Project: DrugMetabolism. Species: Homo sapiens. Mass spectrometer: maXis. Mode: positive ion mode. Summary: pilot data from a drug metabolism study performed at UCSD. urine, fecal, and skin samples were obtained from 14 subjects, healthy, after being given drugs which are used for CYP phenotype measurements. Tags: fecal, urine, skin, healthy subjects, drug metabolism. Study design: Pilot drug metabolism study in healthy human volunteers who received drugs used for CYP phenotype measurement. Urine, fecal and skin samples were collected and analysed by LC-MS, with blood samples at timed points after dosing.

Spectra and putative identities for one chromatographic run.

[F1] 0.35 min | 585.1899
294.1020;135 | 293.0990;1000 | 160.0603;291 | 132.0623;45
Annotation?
Composition C20H33N4O16+; not identified further. Likely class: Carboxylic acids and derivatives. (p = 0.98).
Peak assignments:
  160.0603: C6H10NO4+

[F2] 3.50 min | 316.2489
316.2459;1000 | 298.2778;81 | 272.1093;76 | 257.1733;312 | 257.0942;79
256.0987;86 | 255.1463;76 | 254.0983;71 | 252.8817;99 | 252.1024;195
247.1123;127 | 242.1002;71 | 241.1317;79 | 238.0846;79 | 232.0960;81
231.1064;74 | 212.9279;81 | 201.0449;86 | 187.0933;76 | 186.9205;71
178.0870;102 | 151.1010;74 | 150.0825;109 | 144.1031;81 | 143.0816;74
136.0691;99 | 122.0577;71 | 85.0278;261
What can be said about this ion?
Lipid: CAR 10:0 (C17H33NO4, [M+H]+).
Peak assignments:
  85.0278: C4H5O2+
  257.1733: C14H25O4+ loss of C3H9N
  316.2459: C17H34NO4+ precursor

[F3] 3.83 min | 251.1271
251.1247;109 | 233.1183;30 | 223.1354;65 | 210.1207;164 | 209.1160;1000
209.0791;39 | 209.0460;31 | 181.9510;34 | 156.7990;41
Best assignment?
Composition C14H19O4+; not identified further. (p = 1.00).
Peak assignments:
  209.1160: C12H17O3+ loss of C2H2O
  251.1247: C14H19O4+ precursor
Candidates, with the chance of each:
  CCCCCc1oc(CCC(=O)O)c(C(=O)O)c1C as [M+H-H2O]+ (12%)
  (7-methoxy-2,2-dimethyl-3,4-dihydrochromen-6-yl) acetate, COc1cc2c(cc1OC(C)=O)CCC(C)(C)O2 as [M+H]+ (10%)
  other (78%)

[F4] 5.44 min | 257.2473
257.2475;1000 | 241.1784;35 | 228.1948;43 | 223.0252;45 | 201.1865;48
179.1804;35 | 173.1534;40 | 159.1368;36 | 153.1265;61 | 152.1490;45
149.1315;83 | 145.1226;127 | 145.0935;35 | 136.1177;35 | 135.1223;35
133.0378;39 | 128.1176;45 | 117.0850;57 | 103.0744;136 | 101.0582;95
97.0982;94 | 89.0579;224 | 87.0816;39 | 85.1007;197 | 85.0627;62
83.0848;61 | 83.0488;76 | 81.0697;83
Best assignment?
Composition C16H33O2+; not identified further. (p = 0.99).
Peak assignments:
  81.0697: C6H9+
  83.0488: C5H7O+
  83.0848: C6H11+
  85.1007: C6H13+
  87.0816: C5H11O+
  101.0582: C5H9O2+
  103.0744: C5H11O2+
  145.1226: C8H17O2+
  159.1368: C9H19O2+ loss of C7H14
  173.1534: C10H21O2+ loss of C6H12
  179.1804: C13H23+ loss of C3H10O2
  257.2475: C16H33O2+ precursor
Candidates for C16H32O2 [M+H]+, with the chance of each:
  Methyl pentadecanoate, CCCCCCCCCCCCCCC(=O)OC (10%)
  Palmitic acid, CCCCCCCCCCCCCCCC(=O)O (7%)
  Ethyl myristate, CCCCCCCCCCCCCC(=O)OCC (3%)
  other (80%)

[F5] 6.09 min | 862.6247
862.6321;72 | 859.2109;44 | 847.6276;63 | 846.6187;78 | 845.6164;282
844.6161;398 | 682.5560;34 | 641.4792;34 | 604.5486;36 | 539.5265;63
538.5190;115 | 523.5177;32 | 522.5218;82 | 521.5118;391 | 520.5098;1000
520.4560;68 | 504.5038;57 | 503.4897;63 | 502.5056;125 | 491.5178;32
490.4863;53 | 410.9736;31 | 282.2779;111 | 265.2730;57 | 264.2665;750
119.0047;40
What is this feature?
C46H87NO13, [M+H]+: Hex2Cer 18:1;O2/16:0 or an isomer (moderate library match). Double-bond positions are not determined. Class: dihexosylceramide.
Peak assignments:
  264.2665: C18H34N+
  282.2779: C18H36NO+
  520.5098: C34H66NO2+
  538.5190: C34H68NO3+
  844.6161: C46H86NO12+ loss of H2O
